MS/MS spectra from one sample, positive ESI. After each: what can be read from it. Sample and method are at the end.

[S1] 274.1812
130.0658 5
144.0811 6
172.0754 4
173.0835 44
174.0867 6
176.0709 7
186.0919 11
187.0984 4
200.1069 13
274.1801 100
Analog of HMHQ (CCCCCCCc1nc2ccccc2c(O)c1C); mass difference +15.9949, +O. That gives C17H23NO2 ([M+H]+). Reads as an extra oxygen (hydroxylated or oxidized form). Treat the relationship as a lead only. RT = 590 s.
Peak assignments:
- 130.0658: C9H8N+ (C8H16O2 lost)
- 144.0811: C10H10N+ (C7H14O2 lost)
- 172.0754: C11H10NO+ (C6H14O lost)
- 173.0835: C11H11NO+•
- 176.0709: C10H10NO2+ (C7H14 lost)
- 186.0919: C12H12NO+ (C5H12O lost)
- 200.1069: C13H14NO+ (C4H10O lost)
- 274.1801: precursor

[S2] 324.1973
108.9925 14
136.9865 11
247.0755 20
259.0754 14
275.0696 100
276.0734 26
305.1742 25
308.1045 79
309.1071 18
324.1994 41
Unassigned. RT = 591 s

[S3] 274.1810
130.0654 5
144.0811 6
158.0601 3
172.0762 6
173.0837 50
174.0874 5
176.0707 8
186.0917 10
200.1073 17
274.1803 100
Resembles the [M+H]+ spectrum of a known compound (CCCCCCCCCc1c(C)c(O)c2ccccc2[n+]1[O-], m/z 302.2115); the precursor differs by -C2H4. Formula C17H23NO2, [M+H]+. RT = 591 s.
Peak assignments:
- 130.0654: C9H8N+ (C8H16O2 lost)
- 144.0811: C10H10N+ (C7H14O2 lost)
- 158.0601: C10H8NO+ (C7H16O lost)
- 172.0762: C11H10NO+ (C6H14O lost)
- 173.0837: C11H11NO+•
- 176.0707: C10H10NO2+ (C7H14 lost)
- 186.0917: C12H12NO+ (C5H12O lost)
- 200.1073: C13H14NO+ (C4H10O lost)
- 274.1803: precursor

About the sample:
Organism: Burkholderia
Instrument: impact
This injection: medium: LB; time: 24 h; strain: Burkholderia multivorans CF-1; extract: solid-phase extraction
Data set: Burkholderia trimethoprim LB
Tags: Burkholderia, Trimethoprim
